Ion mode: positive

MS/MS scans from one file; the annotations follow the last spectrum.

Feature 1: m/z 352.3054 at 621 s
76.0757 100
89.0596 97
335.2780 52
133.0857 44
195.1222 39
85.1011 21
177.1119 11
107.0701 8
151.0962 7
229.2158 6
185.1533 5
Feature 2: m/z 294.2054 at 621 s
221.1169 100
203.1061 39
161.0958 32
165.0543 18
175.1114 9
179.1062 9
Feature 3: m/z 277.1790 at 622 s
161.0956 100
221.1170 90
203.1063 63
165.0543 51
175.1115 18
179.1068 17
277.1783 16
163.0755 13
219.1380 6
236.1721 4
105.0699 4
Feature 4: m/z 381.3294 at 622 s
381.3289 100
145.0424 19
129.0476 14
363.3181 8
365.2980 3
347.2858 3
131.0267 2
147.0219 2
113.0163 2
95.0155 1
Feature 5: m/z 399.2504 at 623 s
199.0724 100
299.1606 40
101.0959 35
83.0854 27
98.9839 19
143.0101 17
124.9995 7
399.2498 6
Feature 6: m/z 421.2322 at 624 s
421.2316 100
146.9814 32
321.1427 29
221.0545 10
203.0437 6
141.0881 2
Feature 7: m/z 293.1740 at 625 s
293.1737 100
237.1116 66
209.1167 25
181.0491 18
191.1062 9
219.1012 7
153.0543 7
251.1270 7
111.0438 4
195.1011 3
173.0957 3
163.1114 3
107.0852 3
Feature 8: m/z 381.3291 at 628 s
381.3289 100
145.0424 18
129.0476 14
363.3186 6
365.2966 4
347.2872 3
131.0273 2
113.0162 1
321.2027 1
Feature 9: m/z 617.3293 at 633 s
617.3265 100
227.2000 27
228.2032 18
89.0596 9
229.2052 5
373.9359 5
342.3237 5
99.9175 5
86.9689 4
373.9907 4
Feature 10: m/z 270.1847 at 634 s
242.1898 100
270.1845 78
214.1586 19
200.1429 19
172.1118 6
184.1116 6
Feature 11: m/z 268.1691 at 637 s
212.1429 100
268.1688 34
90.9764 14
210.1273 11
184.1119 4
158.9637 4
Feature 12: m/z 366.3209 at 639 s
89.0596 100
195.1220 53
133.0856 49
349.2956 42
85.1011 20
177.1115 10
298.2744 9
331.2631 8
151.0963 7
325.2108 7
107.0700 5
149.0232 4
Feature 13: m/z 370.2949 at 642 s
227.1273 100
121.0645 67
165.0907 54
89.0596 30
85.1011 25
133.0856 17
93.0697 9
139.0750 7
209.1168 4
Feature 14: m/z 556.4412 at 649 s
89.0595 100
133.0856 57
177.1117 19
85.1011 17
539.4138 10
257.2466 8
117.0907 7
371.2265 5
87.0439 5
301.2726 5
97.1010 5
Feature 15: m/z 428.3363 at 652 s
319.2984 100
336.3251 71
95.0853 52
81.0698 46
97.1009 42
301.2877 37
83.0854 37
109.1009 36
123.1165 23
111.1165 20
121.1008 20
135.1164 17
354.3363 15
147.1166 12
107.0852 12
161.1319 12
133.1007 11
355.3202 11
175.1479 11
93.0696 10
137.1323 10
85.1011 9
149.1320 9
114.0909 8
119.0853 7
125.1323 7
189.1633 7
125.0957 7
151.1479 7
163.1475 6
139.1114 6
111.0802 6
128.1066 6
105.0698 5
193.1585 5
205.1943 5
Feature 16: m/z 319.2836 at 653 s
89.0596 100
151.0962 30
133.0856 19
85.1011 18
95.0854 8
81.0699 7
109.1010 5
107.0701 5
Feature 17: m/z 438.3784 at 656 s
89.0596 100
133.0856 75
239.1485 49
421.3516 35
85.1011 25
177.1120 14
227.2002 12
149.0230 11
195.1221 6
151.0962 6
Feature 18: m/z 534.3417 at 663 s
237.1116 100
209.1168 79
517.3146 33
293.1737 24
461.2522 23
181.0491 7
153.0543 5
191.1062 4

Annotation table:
1 (352.3054): Composition C18H42NO5+; not identified further. Likely class: Organooxygen compounds.
Annotated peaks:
335.2780 = C18H39O5+ (NH3 lost)
195.1222 = C8H19O5+
185.1533 = C11H21O2+
151.0962 = C6H15O4+
107.0701 = C4H11O3+
85.1011 = C6H13+
2 (294.2054): Composition C17H28NO3+; not identified further. Likely class: Benzene and substituted derivatives. (p = 1.00).
Annotated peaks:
221.1169 = C13H17O3+ (C4H11N lost)
179.1062 = C11H15O2+
175.1114 = C12H15O+
165.0543 = C9H9O3+
161.0958 = C11H13O+
3 (277.1790): Composition C17H25O3+; not identified further. (p = 1.00).
Chance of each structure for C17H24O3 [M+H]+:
CC(C)(C)C1=CC(=CC(=O)CO)C=C(C(C)(C)C)C1=O (10%)
something else (90%)
Annotated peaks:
277.1783 = C17H25O3+ precursor
221.1170 = C13H17O3+ (C4H8 lost)
219.1380 = C14H19O2+ (C3H6O lost)
203.1063 = C13H15O2+ (C4H10O lost)
179.1068 = C11H15O2+ (C6H10O lost)
175.1115 = C12H15O+
165.0543 = C9H9O3+
163.0755 = C10H11O2+
161.0956 = C11H13O+
105.0699 = C8H9+
4 (381.3294): No annotation.
5 (399.2504): [M+H]+ of Tri(butoxyethyl)phosphate (C18H39O7P); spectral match. CCCCOCCOP(=O)(OCCOCCCC)OCCOCCCC. Class: Organic phosphoric acids and derivatives.
Annotated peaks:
399.2498 = C18H40O7P+ precursor
299.1606 = C12H28O6P+ (*OP(=O)(OCCOCCCC)OCCOCCCC)
199.0724 = C6H16O5P+
143.0101 = C2H8O5P+
124.9995 = C2H6O4P+
101.0959 = C6H13O+ (*CCOCCCC)
98.9839 = H4O4P+
83.0854 = C6H11+
6 (421.2322): Ion C18H39NaO7P+, likely [M+Na]+ of C18H39O7P; structure open. Likely class: Organic phosphoric acids and derivatives.
Chance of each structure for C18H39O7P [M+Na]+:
Tri(butoxyethyl)phosphate, CCCCOCCOP(=O)(OCCOCCCC)OCCOCCCC (17%)
something else (83%)
Annotated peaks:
421.2316 = C18H39NaO7P+ precursor
321.1427 = C12H27NaO6P+
221.0545 = C6H15NaO5P+
203.0437 = C6H13NaO4P+
146.9814 = C2H5NaO4P+
141.0881 = C6H14NaO2+
7 (293.1740): Ion C17H25O4+, likely [M+H]+ of C17H24O4; structure open. (p = 0.82).
Annotated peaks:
293.1737 = C17H25O4+ precursor
251.1270 = C14H19O4+ (C3H6 lost)
237.1116 = C13H17O4+ (C4H8 lost)
219.1012 = C13H15O3+ (C4H10O lost)
209.1167 = C12H17O3+ (C5H8O lost)
195.1011 = C11H15O3+ (C6H10O lost)
191.1062 = C12H15O2+
181.0491 = C9H9O4+
173.0957 = C12H13O+
163.1114 = C11H15O+
153.0543 = C8H9O3+
111.0438 = C6H7O2+
107.0852 = C8H11+
8 (381.3291): No confident match or formula.
9 (617.3293): Unknown.
10 (270.1847): Ion C18H24NO+, likely [M+H]+ of C18H23NO; structure open. (p = 0.81).
Annotated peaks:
270.1845 = C18H24NO+ precursor
242.1898 = C17H24N+ (CO lost)
214.1586 = C15H20N+ (C3H4O lost)
200.1429 = C14H18N+ (C4H6O lost)
184.1116 = C13H14N+ (C5H10O lost)
172.1118 = C12H14N+ (C6H10O lost)
11 (268.1691): Composition C18H22NO+; not identified further. (p = 1.00).
Annotated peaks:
268.1688 = C18H22NO+ precursor
212.1429 = C15H18N+ (C3H4O lost)
210.1273 = C15H16N+ (C3H6O lost)
184.1119 = C13H14N+ (C5H8O lost)
12 (366.3209): Ion C19H44NO5+, likely [M+NH4]+ of C19H40O5; structure open. Likely class: Organooxygen compounds. (p = 0.98).
Chance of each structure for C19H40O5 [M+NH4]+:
2-[2-[2-(2-undecoxyethoxy)ethoxy]ethoxy]ethanol, CCCCCCCCCCCOCCOCCOCCOCCO (49%)
something else (51%)
Annotated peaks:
349.2956 = C19H41O5+ (NH3 lost)
298.2744 = C18H36NO2+ (CH8O3 lost)
195.1220 = C8H19O5+
151.0963 = C6H15O4+
107.0700 = C4H11O3+
85.1011 = C6H13+
13 (370.2949): Ion C21H40NO4+, likely [M+NH4]+ of C21H36O4; structure open. Likely class: Phenol ethers.
Chance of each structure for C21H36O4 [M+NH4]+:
CCCCCCC(C)(C)c1ccc(OCCOCCOCCO)cc1 (29%)
something else (71%)
Annotated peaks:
227.1273 = C12H19O4+
165.0907 = C10H13O2+
139.0750 = C8H11O2+
121.0645 = C8H9O+
93.0697 = C7H9+
85.1011 = C6H13+
14 (556.4412): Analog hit: Polidocanol | CCCCCCCCCCCCOCCOCCOCCOCCOCCOCCOCCOCCOCCO | [M+NH4]+ | delta -44.0262 | -C2H4O. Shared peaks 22, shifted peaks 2. Ion C28H62NO9+, neutral C28H58O9. The scaffold is a hypothesis.
Annotated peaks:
539.4138 = C28H59O9+ (NH3 lost)
371.2265 = C16H35O9+
301.2726 = C18H37O3+
257.2466 = C16H33O2+
177.1117 = C8H17O4+
133.0856 = C6H13O3+
117.0907 = C6H13O2+
97.1010 = C7H13+
89.0595 = C4H9O2+
87.0439 = C4H7O2+
85.1011 = C6H13+
15 (428.3363): Composition C24H46NO5+; not identified further. (p = 0.96).
Annotated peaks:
355.3202 = C22H43O3+ (C2H3NO2 lost)
354.3363 = C22H44NO2+ (C2H2O3 lost)
336.3251 = C22H42NO+ (C2H4O4 lost)
319.2984 = C22H39O+
301.2877 = C22H37+
205.1943 = C15H25+
193.1585 = C13H21O+
189.1633 = C14H21+
175.1479 = C13H19+
163.1475 = C12H19+
161.1319 = C12H17+
151.1479 = C11H19+
149.1320 = C11H17+
147.1166 = C11H15+
139.1114 = C9H15O+
137.1323 = C10H17+
135.1164 = C10H15+
133.1007 = C10H13+
128.1066 = C7H14NO+
125.1323 = C9H17+
125.0957 = C8H13O+
123.1165 = C9H15+
121.1008 = C9H13+
119.0853 = C9H11+
114.0909 = C6H12NO+
111.1165 = C8H15+
111.0802 = C7H11O+
109.1009 = C8H13+
107.0852 = C8H11+
105.0698 = C8H9+
97.1009 = C7H13+
95.0853 = C7H11+
93.0696 = C7H9+
85.1011 = C6H13+
83.0854 = C6H11+
81.0698 = C6H9+
16 (319.2836): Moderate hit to Triethylene Glycol Monododecyl Ether, C(CCCCCCCCC)CCOCCOCCOCCO; C18H38O4 as [M+H]+. The formula is firmer than the structure. Branching and double-bond position are not determined by this spectrum.
Annotated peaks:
151.0962 = C6H15O4+
107.0701 = C4H11O3+
85.1011 = C6H13+
17 (438.3784): Ion C23H52NO6+, likely [M+NH4]+ of C23H48O6; structure open. Likely class: Organooxygen compounds. (p = 0.98).
Chance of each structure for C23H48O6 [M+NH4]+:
2-[2-[2-[2-(2-tridecoxyethoxy)ethoxy]ethoxy]ethoxy]ethanol, CCCCCCCCCCCCCOCCOCCOCCOCCOCCO (30%)
something else (70%)
Annotated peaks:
421.3516 = C23H49O6+ (NH3 lost)
239.1485 = C10H23O6+
227.2002 = C14H27O2+
195.1221 = C8H19O5+
151.0962 = C6H15O4+
85.1011 = C6H13+
18 (534.3417): Ion C30H48NO7+, likely [M+NH4]+ of C30H44O7; structure open. (p = 0.93).
Annotated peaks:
517.3146 = C30H45O7+ (NH3 lost)
461.2522 = C26H37O7+ (C4H11N lost)
293.1737 = C17H25O4+
237.1116 = C13H17O4+
209.1168 = C12H17O3+
191.1062 = C12H15O2+
181.0491 = C9H9O4+
153.0543 = C8H9O3+
